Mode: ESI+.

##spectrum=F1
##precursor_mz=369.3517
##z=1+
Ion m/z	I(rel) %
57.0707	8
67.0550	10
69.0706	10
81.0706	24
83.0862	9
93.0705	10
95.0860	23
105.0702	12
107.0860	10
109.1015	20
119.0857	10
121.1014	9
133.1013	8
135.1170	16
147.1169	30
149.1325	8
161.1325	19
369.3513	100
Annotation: The ion is C27H45+. Observed at 16.4 min.
Peaks:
- m/z 57.0707 C4H9+
- m/z 67.0550 C5H7+
- m/z 69.0706 C5H9+
- m/z 81.0706 C6H9+
- m/z 83.0862 C6H11+
- m/z 93.0705 C7H9+
- m/z 95.0860 C7H11+
- m/z 105.0702 C8H9+
- m/z 107.0860 C8H11+
- m/z 109.1015 C8H13+
- m/z 119.0857 C9H11+
- m/z 121.1014 C9H13+
- m/z 133.1013 C10H13+
- m/z 135.1170 C10H15+
- m/z 147.1169 C11H15+
- m/z 149.1325 C11H17+
- m/z 161.1325 C12H17+
- m/z 369.3513 C27H45+ precursor

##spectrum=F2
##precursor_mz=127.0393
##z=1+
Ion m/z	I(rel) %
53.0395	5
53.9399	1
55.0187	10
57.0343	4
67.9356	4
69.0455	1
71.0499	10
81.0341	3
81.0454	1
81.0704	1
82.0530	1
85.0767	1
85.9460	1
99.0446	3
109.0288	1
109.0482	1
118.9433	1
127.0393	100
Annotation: The ion is C6H7O3+. Observed at 15.9 min.
Peaks:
- m/z 53.0395 C4H5+ loss of C2H2O3
- m/z 55.0187 C3H3O+ loss of C3H4O2
- m/z 57.0343 C3H5O+ loss of C3H2O2
- m/z 71.0499 C4H7O+ loss of C2O2
- m/z 81.0341 C5H5O+ loss of CH2O2
- m/z 99.0446 C5H7O2+ loss of CO
- m/z 109.0288 C6H5O2+ loss of H2O
- m/z 127.0393 C6H7O3+ precursor

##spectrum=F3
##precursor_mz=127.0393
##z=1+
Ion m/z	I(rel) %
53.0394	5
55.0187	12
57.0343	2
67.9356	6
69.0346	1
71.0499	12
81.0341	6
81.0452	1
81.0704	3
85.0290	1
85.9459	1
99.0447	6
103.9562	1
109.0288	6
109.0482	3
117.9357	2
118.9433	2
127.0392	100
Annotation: The ion is C6H7O3+. Observed at 16.5 min.
Peaks:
- m/z 53.0394 C4H5+ loss of C2H2O3
- m/z 55.0187 C3H3O+ loss of C3H4O2
- m/z 57.0343 C3H5O+ loss of C3H2O2
- m/z 69.0346 C4H5O+ loss of C2H2O2
- m/z 71.0499 C4H7O+ loss of C2O2
- m/z 81.0341 C5H5O+ loss of CH2O2
- m/z 85.0290 C4H5O2+ loss of C2H2O
- m/z 99.0447 C5H7O2+ loss of CO
- m/z 109.0288 C6H5O2+ loss of H2O
- m/z 127.0392 C6H7O3+ precursor

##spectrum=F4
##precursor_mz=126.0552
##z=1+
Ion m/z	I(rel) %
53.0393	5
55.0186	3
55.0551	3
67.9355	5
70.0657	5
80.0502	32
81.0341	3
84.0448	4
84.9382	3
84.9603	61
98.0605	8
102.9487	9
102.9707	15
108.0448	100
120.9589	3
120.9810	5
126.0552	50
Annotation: Ion C6H8NO2+, likely [M+H]+ of C6H7NO2; structure open. Observed at 16.5 min.
Possible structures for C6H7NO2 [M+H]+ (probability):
- 4-aminobenzene-1,3-diol, Nc1ccc(O)cc1O 7%
- 4-Aminocatechol, Nc1ccc(O)c(O)c1 7%
- 3-aminobenzene-1,2-diol, Nc1cccc(O)c1O 7%
- 2-aminobenzene-1,3-diol, Nc1c(O)cccc1O 5%
- aminohydroquinone, Nc1cc(O)ccc1O 4%
- not listed 70%
Peaks:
- m/z 53.0393 C4H5+ loss of C2H3NO2
- m/z 70.0657 C4H8N+ loss of C2O2
- m/z 80.0502 C5H6N+ loss of CH2O2
- m/z 98.0605 C5H8NO+ loss of CO
- m/z 108.0448 C6H6NO+ loss of H2O
- m/z 126.0552 C6H8NO2+ precursor

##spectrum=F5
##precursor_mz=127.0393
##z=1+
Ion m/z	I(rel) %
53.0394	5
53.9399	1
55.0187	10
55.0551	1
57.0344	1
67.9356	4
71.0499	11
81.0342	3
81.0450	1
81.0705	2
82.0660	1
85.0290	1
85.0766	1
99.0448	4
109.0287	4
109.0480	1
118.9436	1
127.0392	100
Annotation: The ion is C6H7O3+. Observed at 16.2 min.
Peaks:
- m/z 53.0394 C4H5+ loss of C2H2O3
- m/z 55.0187 C3H3O+ loss of C3H4O2
- m/z 55.0551 C4H7+ loss of C2O3
- m/z 57.0344 C3H5O+ loss of C3H2O2
- m/z 71.0499 C4H7O+ loss of C2O2
- m/z 81.0342 C5H5O+ loss of CH2O2
- m/z 85.0290 C4H5O2+ loss of C2H2O
- m/z 99.0448 C5H7O2+ loss of CO
- m/z 109.0287 C6H5O2+ loss of H2O
- m/z 127.0392 C6H7O3+ precursor

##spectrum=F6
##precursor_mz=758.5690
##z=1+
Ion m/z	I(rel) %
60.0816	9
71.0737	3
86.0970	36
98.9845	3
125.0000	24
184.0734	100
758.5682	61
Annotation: phosphatidylcholine; PC 34:2; C42H80NO8P; [M+H]+. Sum composition; the individual chains are not resolved. Observed at 15.8 min.
Peaks:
- m/z 60.0816 C3H10N+
- m/z 86.0970 C5H12N+
- m/z 125.0000 C2H6O4P+
- m/z 184.0734 C5H15NO4P+
- m/z 758.5682 C42H81NO8P+ precursor

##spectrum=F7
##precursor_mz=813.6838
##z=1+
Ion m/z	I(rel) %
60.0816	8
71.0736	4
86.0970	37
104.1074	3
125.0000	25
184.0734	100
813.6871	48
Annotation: Level 3: SM 42:2;O2 | C47H93N2O6P | [M+H]+. Observed at 15.7 min.
Peaks:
- m/z 60.0816 C3H10N+
- m/z 86.0970 C5H12N+
- m/z 125.0000 C2H6O4P+
- m/z 184.0734 C5H15NO4P+
- m/z 813.6871 C47H94N2O6P+ precursor

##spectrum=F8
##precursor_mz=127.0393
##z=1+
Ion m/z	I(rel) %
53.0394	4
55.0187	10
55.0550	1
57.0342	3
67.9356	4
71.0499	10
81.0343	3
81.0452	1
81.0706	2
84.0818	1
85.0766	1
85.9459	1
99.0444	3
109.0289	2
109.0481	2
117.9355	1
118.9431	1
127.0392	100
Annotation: The ion is C6H7O3+. Observed at 16.0 min.
Peaks:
- m/z 53.0394 C4H5+ loss of C2H2O3
- m/z 55.0187 C3H3O+ loss of C3H4O2
- m/z 55.0550 C4H7+ loss of C2O3
- m/z 57.0342 C3H5O+ loss of C3H2O2
- m/z 71.0499 C4H7O+ loss of C2O2
- m/z 81.0343 C5H5O+ loss of CH2O2
- m/z 99.0444 C5H7O2+ loss of CO
- m/z 109.0289 C6H5O2+ loss of H2O
- m/z 127.0392 C6H7O3+ precursor

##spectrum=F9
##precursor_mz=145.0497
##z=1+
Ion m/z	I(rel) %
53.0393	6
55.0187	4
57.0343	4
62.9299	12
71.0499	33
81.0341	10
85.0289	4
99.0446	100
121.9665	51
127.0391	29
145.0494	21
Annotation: The ion is C6H9O4+. Observed at 16.5 min.
Peaks:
- m/z 53.0393 C4H5+ loss of C2H4O4
- m/z 57.0343 C3H5O+ loss of C3H4O3
- m/z 71.0499 C4H7O+ loss of C2H2O3
- m/z 81.0341 C5H5O+ loss of CH2O2 + H2O
- m/z 85.0289 C4H5O2+ loss of C2H4O2
- m/z 99.0446 C5H7O2+ loss of CH2O2
- m/z 127.0391 C6H7O3+ loss of H2O
- m/z 145.0494 C6H9O4+ precursor

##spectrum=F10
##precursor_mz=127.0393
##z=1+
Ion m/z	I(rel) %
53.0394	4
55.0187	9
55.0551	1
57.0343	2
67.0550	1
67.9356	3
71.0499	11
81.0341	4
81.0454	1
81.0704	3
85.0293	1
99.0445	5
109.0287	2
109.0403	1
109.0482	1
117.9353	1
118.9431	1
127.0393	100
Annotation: The ion is C6H7O3+. Observed at 16.1 min.
Peaks:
- m/z 53.0394 C4H5+ loss of C2H2O3
- m/z 55.0187 C3H3O+ loss of C3H4O2
- m/z 55.0551 C4H7+ loss of C2O3
- m/z 57.0343 C3H5O+ loss of C3H2O2
- m/z 71.0499 C4H7O+ loss of C2O2
- m/z 81.0341 C5H5O+ loss of CH2O2
- m/z 85.0293 C4H5O2+ loss of C2H2O
- m/z 99.0445 C5H7O2+ loss of CO
- m/z 109.0287 C6H5O2+ loss of H2O
- m/z 127.0393 C6H7O3+ precursor

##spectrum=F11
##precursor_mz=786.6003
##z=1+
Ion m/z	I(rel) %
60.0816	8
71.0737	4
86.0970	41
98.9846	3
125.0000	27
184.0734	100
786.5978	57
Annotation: Fragments are those of a phosphatidylcholine. Mass fits PC 36:2, C44H84NO8P, as [M+H]+. Observed at 15.7 min.
Peaks:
- m/z 60.0816 C3H10N+
- m/z 86.0970 C5H12N+
- m/z 125.0000 C2H6O4P+
- m/z 184.0734 C5H15NO4P+
- m/z 786.5978 C44H85NO8P+ precursor

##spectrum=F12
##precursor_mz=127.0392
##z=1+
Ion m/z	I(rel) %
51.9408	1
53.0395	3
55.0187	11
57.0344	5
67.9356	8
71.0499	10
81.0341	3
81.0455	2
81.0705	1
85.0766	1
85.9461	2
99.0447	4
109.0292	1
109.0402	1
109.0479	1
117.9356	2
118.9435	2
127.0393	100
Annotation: The ion is C6H7O3+. Observed at 15.7 min.
Peaks:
- m/z 53.0395 C4H5+ loss of C2H2O3
- m/z 55.0187 C3H3O+ loss of C3H4O2
- m/z 57.0344 C3H5O+ loss of C3H2O2
- m/z 71.0499 C4H7O+ loss of C2O2
- m/z 81.0341 C5H5O+ loss of CH2O2
- m/z 99.0447 C5H7O2+ loss of CO
- m/z 109.0292 C6H5O2+ loss of H2O
- m/z 127.0393 C6H7O3+ precursor

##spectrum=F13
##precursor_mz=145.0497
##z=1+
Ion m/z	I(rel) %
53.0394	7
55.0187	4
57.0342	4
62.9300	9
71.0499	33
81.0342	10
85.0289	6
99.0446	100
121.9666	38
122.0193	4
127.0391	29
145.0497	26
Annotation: The ion is C6H9O4+. Observed at 16.5 min.
Peaks:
- m/z 53.0394 C4H5+ loss of C2H4O4
- m/z 71.0499 C4H7O+ loss of C2H2O3
- m/z 81.0342 C5H5O+ loss of CH2O2 + H2O
- m/z 85.0289 C4H5O2+ loss of C2H4O2
- m/z 99.0446 C5H7O2+ loss of CH2O2
- m/z 127.0391 C6H7O3+ loss of H2O
- m/z 145.0497 C6H9O4+ precursor

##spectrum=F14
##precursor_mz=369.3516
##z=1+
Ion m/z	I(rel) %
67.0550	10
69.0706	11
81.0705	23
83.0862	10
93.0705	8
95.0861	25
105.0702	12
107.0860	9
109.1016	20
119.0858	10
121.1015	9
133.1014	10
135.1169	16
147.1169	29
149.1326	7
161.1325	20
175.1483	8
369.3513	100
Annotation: The ion is C27H45+. Likely class: Steroids and steroid derivatives. Observed at 15.7 min.
Possible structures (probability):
- Cholestan-3-One, CC(C)CCCC(C)C1CCC2C3CCC4CC(=O)CCC4(C)C3CCC12C as [M+H-H2O]+ 18%
- 5-beta-cholestan-3-beta,6-beta-diol, CC(C)CCCC(C)C1CCC2C3CC(O)C4CC(O)CCC4(C)C3CCC12C as [M+H-2H2O]+ 7%
- 5beta-cholestane-3alpha,7alpha-diol, CC(C)CCCC(C)C1CCC2C3C(O)CC4CC(O)CCC4(C)C3CCC12C as [M+H-2H2O]+ 6%
- 5alpha-Hydroxycholesterol, CC(C)CCCC(C)C1CCC2C3CCC4(O)CC(O)CCC4(C)C3CCC12C as [M+H-2H2O]+ 6%
- CC(C)CCCC(C)C1CCC2C3CCC4CC(O)CC(O)C4(C)C3CCC12C as [M+H-2H2O]+ 5%
- not listed 58%
Peaks:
- m/z 67.0550 C5H7+
- m/z 69.0706 C5H9+
- m/z 81.0705 C6H9+
- m/z 83.0862 C6H11+
- m/z 93.0705 C7H9+
- m/z 95.0861 C7H11+
- m/z 105.0702 C8H9+
- m/z 107.0860 C8H11+
- m/z 109.1016 C8H13+
- m/z 119.0858 C9H11+
- m/z 121.1015 C9H13+
- m/z 133.1014 C10H13+
- m/z 135.1169 C10H15+
- m/z 147.1169 C11H15+
- m/z 149.1326 C11H17+
- m/z 161.1325 C12H17+
- m/z 175.1483 C13H19+ loss of C14H26
- m/z 369.3513 C27H45+ precursor

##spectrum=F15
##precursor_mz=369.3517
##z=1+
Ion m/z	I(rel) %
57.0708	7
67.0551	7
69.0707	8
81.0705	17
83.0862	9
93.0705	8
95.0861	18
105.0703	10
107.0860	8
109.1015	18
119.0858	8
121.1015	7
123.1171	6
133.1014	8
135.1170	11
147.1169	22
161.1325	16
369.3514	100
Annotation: The ion is C27H45+. Observed at 16.2 min.
Peaks:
- m/z 57.0708 C4H9+
- m/z 67.0551 C5H7+
- m/z 69.0707 C5H9+
- m/z 81.0705 C6H9+
- m/z 83.0862 C6H11+
- m/z 93.0705 C7H9+
- m/z 95.0861 C7H11+
- m/z 105.0703 C8H9+
- m/z 107.0860 C8H11+
- m/z 109.1015 C8H13+
- m/z 119.0858 C9H11+
- m/z 121.1015 C9H13+
- m/z 123.1171 C9H15+
- m/z 133.1014 C10H13+
- m/z 135.1170 C10H15+
- m/z 147.1169 C11H15+
- m/z 161.1325 C12H17+
- m/z 369.3514 C27H45+ precursor

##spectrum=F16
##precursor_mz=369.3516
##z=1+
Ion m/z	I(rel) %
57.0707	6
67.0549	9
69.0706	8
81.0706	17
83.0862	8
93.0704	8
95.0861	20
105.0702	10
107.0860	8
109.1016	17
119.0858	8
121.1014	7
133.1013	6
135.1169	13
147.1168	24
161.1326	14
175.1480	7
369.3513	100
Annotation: The ion is C27H45+. Observed at 16.1 min.
Possible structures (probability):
- Cholestan-3-One, CC(C)CCCC(C)C1CCC2C3CCC4CC(=O)CCC4(C)C3CCC12C as [M+H-H2O]+ 18%
- 5-beta-cholestan-3-beta,6-beta-diol, CC(C)CCCC(C)C1CCC2C3CC(O)C4CC(O)CCC4(C)C3CCC12C as [M+H-2H2O]+ 7%
- 5beta-cholestane-3alpha,7alpha-diol, CC(C)CCCC(C)C1CCC2C3C(O)CC4CC(O)CCC4(C)C3CCC12C as [M+H-2H2O]+ 6%
- 5alpha-Hydroxycholesterol, CC(C)CCCC(C)C1CCC2C3CCC4(O)CC(O)CCC4(C)C3CCC12C as [M+H-2H2O]+ 6%
- CC(C)CCCC(C)C1CCC2C3CCC4CC(O)CC(O)C4(C)C3CCC12C as [M+H-2H2O]+ 5%
- not listed 58%
Peaks:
- m/z 57.0707 C4H9+
- m/z 67.0549 C5H7+
- m/z 69.0706 C5H9+
- m/z 81.0706 C6H9+
- m/z 83.0862 C6H11+
- m/z 93.0704 C7H9+
- m/z 95.0861 C7H11+
- m/z 105.0702 C8H9+
- m/z 107.0860 C8H11+
- m/z 109.1016 C8H13+
- m/z 119.0858 C9H11+
- m/z 121.1014 C9H13+
- m/z 133.1013 C10H13+
- m/z 135.1169 C10H15+
- m/z 147.1168 C11H15+
- m/z 161.1326 C12H17+
- m/z 175.1480 C13H19+ loss of C14H26
- m/z 369.3513 C27H45+ precursor

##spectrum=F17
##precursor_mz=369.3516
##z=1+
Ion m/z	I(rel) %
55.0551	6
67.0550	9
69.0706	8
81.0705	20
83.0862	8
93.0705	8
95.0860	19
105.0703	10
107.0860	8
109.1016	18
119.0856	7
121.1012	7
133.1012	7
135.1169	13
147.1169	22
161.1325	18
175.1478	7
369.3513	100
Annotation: The ion is C27H45+. Observed at 16.3 min.
Peaks:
- m/z 55.0551 C4H7+
- m/z 67.0550 C5H7+
- m/z 69.0706 C5H9+
- m/z 81.0705 C6H9+
- m/z 83.0862 C6H11+
- m/z 93.0705 C7H9+
- m/z 95.0860 C7H11+
- m/z 105.0703 C8H9+
- m/z 107.0860 C8H11+
- m/z 109.1016 C8H13+
- m/z 119.0856 C9H11+
- m/z 121.1012 C9H13+
- m/z 133.1012 C10H13+
- m/z 135.1169 C10H15+
- m/z 147.1169 C11H15+
- m/z 161.1325 C12H17+
- m/z 369.3513 C27H45+ precursor

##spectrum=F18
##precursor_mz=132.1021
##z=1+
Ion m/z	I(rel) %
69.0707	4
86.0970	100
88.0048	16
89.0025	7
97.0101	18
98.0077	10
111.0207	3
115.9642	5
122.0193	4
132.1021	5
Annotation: Ion C6H14NO2+, likely [M+H]+ of C6H13NO2; structure open. Observed at 15.8 min.
Possible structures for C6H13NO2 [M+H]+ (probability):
- Leucine, CC(C)CC(N)C(=O)O 13%
- Isoleucine, CCC(C)C(N)C(=O)O 6%
- Norleucine, CCCCC(N)C(=O)O 4%
- not listed 77%
Peaks:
- m/z 86.0970 C5H12N+ loss of CH2O2
- m/z 132.1021 C6H14NO2+ precursor

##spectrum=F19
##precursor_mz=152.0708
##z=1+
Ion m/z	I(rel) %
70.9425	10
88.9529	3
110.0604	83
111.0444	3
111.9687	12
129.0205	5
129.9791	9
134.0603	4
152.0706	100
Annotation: Formula C8H9NO2, ion [M+H]+. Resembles Acetaminophen (CC(=O)Nc1ccc(O)cc1) but not peak for peak; possibly an isomer. Alternative with the same formula: 3-Acetamidophenol (CC(=O)Nc1cccc(O)c1). Observed at 16.5 min.
Peaks:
- m/z 110.0604 C6H8NO+ loss of C2H2O
- m/z 111.0444 C6H7O2+ loss of C2H3N
- m/z 134.0603 C8H8NO+ loss of H2O
- m/z 152.0706 C8H10NO2+ precursor

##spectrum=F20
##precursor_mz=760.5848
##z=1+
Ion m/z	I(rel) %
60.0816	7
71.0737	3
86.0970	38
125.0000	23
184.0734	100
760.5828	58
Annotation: Lipid: PC 34:1 (C42H82NO8P, [M+H]+). Observed at 15.8 min.
Peaks:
- m/z 60.0816 C3H10N+
- m/z 86.0970 C5H12N+
- m/z 125.0000 C2H6O4P+
- m/z 184.0734 C5H15NO4P+
- m/z 760.5828 C42H83NO8P+ precursor

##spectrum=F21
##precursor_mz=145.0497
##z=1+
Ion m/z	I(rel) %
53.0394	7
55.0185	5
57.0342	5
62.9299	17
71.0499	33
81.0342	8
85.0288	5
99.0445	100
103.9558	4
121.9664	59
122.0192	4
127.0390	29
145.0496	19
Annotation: The ion is C6H9O4+. Observed at 16.4 min.
Peaks:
- m/z 53.0394 C4H5+ loss of C2H4O4
- m/z 55.0185 C3H3O+ loss of C3H6O3
- m/z 57.0342 C3H5O+ loss of C3H4O3
- m/z 71.0499 C4H7O+ loss of C2H2O3
- m/z 81.0342 C5H5O+ loss of CH2O2 + H2O
- m/z 85.0288 C4H5O2+ loss of C2H4O2
- m/z 99.0445 C5H7O2+ loss of CH2O2
- m/z 127.0390 C6H7O3+ loss of H2O
- m/z 145.0496 C6H9O4+ precursor

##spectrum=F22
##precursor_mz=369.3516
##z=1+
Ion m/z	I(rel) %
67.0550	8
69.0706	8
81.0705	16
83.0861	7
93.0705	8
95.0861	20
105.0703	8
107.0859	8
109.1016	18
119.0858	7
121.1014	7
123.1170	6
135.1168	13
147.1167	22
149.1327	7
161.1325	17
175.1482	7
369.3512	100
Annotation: The ion is C27H45+. Likely class: Steroids and steroid derivatives. Observed at 15.8 min.
Possible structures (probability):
- Cholestan-3-One, CC(C)CCCC(C)C1CCC2C3CCC4CC(=O)CCC4(C)C3CCC12C as [M+H-H2O]+ 18%
- 5-beta-cholestan-3-beta,6-beta-diol, CC(C)CCCC(C)C1CCC2C3CC(O)C4CC(O)CCC4(C)C3CCC12C as [M+H-2H2O]+ 7%
- 5beta-cholestane-3alpha,7alpha-diol, CC(C)CCCC(C)C1CCC2C3C(O)CC4CC(O)CCC4(C)C3CCC12C as [M+H-2H2O]+ 6%
- 5alpha-Hydroxycholesterol, CC(C)CCCC(C)C1CCC2C3CCC4(O)CC(O)CCC4(C)C3CCC12C as [M+H-2H2O]+ 6%
- CC(C)CCCC(C)C1CCC2C3CCC4CC(O)CC(O)C4(C)C3CCC12C as [M+H-2H2O]+ 5%
- not listed 58%
Peaks:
- m/z 67.0550 C5H7+
- m/z 69.0706 C5H9+
- m/z 81.0705 C6H9+
- m/z 83.0861 C6H11+
- m/z 93.0705 C7H9+
- m/z 95.0861 C7H11+
- m/z 105.0703 C8H9+
- m/z 107.0859 C8H11+
- m/z 109.1016 C8H13+
- m/z 119.0858 C9H11+
- m/z 121.1014 C9H13+
- m/z 123.1170 C9H15+
- m/z 135.1168 C10H15+
- m/z 147.1167 C11H15+
- m/z 149.1327 C11H17+
- m/z 161.1325 C12H17+
- m/z 175.1482 C13H19+ loss of C14H26
- m/z 369.3512 C27H45+ precursor

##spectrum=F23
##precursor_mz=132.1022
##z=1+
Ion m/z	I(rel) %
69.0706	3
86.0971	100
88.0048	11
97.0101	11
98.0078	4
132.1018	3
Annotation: Ion C6H14NO2+, likely [M+H]+ of C6H13NO2; structure open. Observed at 15.9 min.
Possible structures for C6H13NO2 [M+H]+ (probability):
- Leucine, CC(C)CC(N)C(=O)O 13%
- Isoleucine, CCC(C)C(N)C(=O)O 6%
- Norleucine, CCCCC(N)C(=O)O 4%
- not listed 77%
Peaks:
- m/z 86.0971 C5H12N+ loss of CH2O2
- m/z 132.1018 C6H14NO2+ precursor

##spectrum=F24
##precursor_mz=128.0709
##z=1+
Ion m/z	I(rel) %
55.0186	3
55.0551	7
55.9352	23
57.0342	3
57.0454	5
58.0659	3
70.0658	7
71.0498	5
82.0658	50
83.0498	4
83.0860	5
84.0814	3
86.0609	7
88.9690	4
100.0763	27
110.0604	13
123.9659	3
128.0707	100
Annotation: The ion is C6H10NO2+. Observed at 16.5 min.
Peaks:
- m/z 55.0186 C3H3O+ loss of C3H7NO
- m/z 55.0551 C4H7+ loss of C2H3NO2
- m/z 57.0342 C3H5O+ loss of C3H5NO
- m/z 58.0659 C3H8N+ loss of C3H2O2
- m/z 70.0658 C4H8N+ loss of C2H2O2
- m/z 71.0498 C4H7O+ loss of C2H3NO
- m/z 82.0658 C5H8N+ loss of CH2O2
- m/z 83.0498 C5H7O+ loss of CH3NO
- m/z 84.0814 C5H10N+ loss of CO2
- m/z 86.0609 C4H8NO+ loss of C2H2O
- m/z 100.0763 C5H10NO+ loss of CO
- m/z 110.0604 C6H8NO+ loss of H2O
- m/z 128.0707 C6H10NO2+ precursor

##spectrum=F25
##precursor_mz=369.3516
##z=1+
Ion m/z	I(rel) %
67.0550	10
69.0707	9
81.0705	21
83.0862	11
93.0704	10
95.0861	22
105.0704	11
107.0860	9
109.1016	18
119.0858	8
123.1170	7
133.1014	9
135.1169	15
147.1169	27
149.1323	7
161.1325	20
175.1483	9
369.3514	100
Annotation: The ion is C27H45+. Likely class: Steroids and steroid derivatives. Observed at 16.5 min.
Peaks:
- m/z 67.0550 C5H7+
- m/z 69.0707 C5H9+
- m/z 81.0705 C6H9+
- m/z 83.0862 C6H11+
- m/z 93.0704 C7H9+
- m/z 95.0861 C7H11+
- m/z 105.0704 C8H9+
- m/z 107.0860 C8H11+
- m/z 109.1016 C8H13+
- m/z 119.0858 C9H11+
- m/z 123.1170 C9H15+
- m/z 133.1014 C10H13+
- m/z 135.1169 C10H15+
- m/z 147.1169 C11H15+
- m/z 149.1323 C11H17+
- m/z 161.1325 C12H17+
- m/z 175.1483 C13H19+ loss of C14H26
- m/z 369.3514 C27H45+ precursor

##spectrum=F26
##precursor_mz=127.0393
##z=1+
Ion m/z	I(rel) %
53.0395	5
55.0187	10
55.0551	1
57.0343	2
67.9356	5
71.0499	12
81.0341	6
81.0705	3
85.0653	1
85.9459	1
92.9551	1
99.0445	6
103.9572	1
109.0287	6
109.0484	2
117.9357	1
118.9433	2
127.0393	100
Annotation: The ion is C6H7O3+. Likely class: Pyrans. Observed at 16.4 min.
Peaks:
- m/z 53.0395 C4H5+ loss of C2H2O3
- m/z 55.0187 C3H3O+ loss of C3H4O2
- m/z 55.0551 C4H7+ loss of C2O3
- m/z 57.0343 C3H5O+ loss of C3H2O2
- m/z 71.0499 C4H7O+ loss of C2O2
- m/z 81.0341 C5H5O+ loss of CH2O2
- m/z 99.0445 C5H7O2+ loss of CO
- m/z 109.0287 C6H5O2+ loss of H2O
- m/z 127.0393 C6H7O3+ precursor

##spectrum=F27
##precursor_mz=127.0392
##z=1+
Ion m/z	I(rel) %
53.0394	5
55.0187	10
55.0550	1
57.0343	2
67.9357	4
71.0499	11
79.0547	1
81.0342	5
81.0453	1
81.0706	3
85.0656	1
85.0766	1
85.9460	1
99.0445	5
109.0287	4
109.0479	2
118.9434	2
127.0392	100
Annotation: The ion is C6H7O3+. Observed at 16.3 min.
Peaks:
- m/z 53.0394 C4H5+ loss of C2H2O3
- m/z 55.0187 C3H3O+ loss of C3H4O2
- m/z 55.0550 C4H7+ loss of C2O3
- m/z 57.0343 C3H5O+ loss of C3H2O2
- m/z 71.0499 C4H7O+ loss of C2O2
- m/z 81.0342 C5H5O+ loss of CH2O2
- m/z 99.0445 C5H7O2+ loss of CO
- m/z 109.0287 C6H5O2+ loss of H2O
- m/z 127.0392 C6H7O3+ precursor

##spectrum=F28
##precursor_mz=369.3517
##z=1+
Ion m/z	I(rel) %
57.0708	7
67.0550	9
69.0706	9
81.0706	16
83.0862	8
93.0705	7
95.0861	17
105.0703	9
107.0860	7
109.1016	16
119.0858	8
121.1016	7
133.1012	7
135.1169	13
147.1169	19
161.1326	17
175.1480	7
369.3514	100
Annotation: The ion is C27H45+. Likely class: Steroids and steroid derivatives. Observed at 16.0 min.
Peaks:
- m/z 57.0708 C4H9+
- m/z 67.0550 C5H7+
- m/z 69.0706 C5H9+
- m/z 81.0706 C6H9+
- m/z 83.0862 C6H11+
- m/z 93.0705 C7H9+
- m/z 95.0861 C7H11+
- m/z 105.0703 C8H9+
- m/z 107.0860 C8H11+
- m/z 109.1016 C8H13+
- m/z 119.0858 C9H11+
- m/z 121.1016 C9H13+
- m/z 133.1012 C10H13+
- m/z 135.1169 C10H15+
- m/z 147.1169 C11H15+
- m/z 161.1326 C12H17+
- m/z 175.1480 C13H19+ loss of C14H26
- m/z 369.3514 C27H45+ precursor

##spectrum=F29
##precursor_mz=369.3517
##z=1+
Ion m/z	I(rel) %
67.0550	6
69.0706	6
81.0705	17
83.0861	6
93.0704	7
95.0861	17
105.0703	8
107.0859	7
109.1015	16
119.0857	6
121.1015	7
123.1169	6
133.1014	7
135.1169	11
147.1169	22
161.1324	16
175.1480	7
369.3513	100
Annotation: The ion is C27H45+. Likely class: Steroids and steroid derivatives. Observed at 15.9 min.
Possible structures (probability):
- Cholestan-3-One, CC(C)CCCC(C)C1CCC2C3CCC4CC(=O)CCC4(C)C3CCC12C as [M+H-H2O]+ 18%
- 5-beta-cholestan-3-beta,6-beta-diol, CC(C)CCCC(C)C1CCC2C3CC(O)C4CC(O)CCC4(C)C3CCC12C as [M+H-2H2O]+ 7%
- 5beta-cholestane-3alpha,7alpha-diol, CC(C)CCCC(C)C1CCC2C3C(O)CC4CC(O)CCC4(C)C3CCC12C as [M+H-2H2O]+ 6%
- 5alpha-Hydroxycholesterol, CC(C)CCCC(C)C1CCC2C3CCC4(O)CC(O)CCC4(C)C3CCC12C as [M+H-2H2O]+ 6%
- CC(C)CCCC(C)C1CCC2C3CCC4CC(O)CC(O)C4(C)C3CCC12C as [M+H-2H2O]+ 5%
- not listed 58%
Peaks:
- m/z 67.0550 C5H7+
- m/z 69.0706 C5H9+
- m/z 81.0705 C6H9+
- m/z 83.0861 C6H11+
- m/z 93.0704 C7H9+
- m/z 95.0861 C7H11+
- m/z 105.0703 C8H9+
- m/z 107.0859 C8H11+
- m/z 109.1015 C8H13+
- m/z 119.0857 C9H11+
- m/z 121.1015 C9H13+
- m/z 123.1169 C9H15+
- m/z 133.1014 C10H13+
- m/z 135.1169 C10H15+
- m/z 147.1169 C11H15+
- m/z 161.1324 C12H17+
- m/z 175.1480 C13H19+ loss of C14H26
- m/z 369.3513 C27H45+ precursor

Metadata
Species: Homo sapiens
Study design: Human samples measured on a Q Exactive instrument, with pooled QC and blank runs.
Method: Q Exactive
Project: data grenoble-08-06-2020-blabla
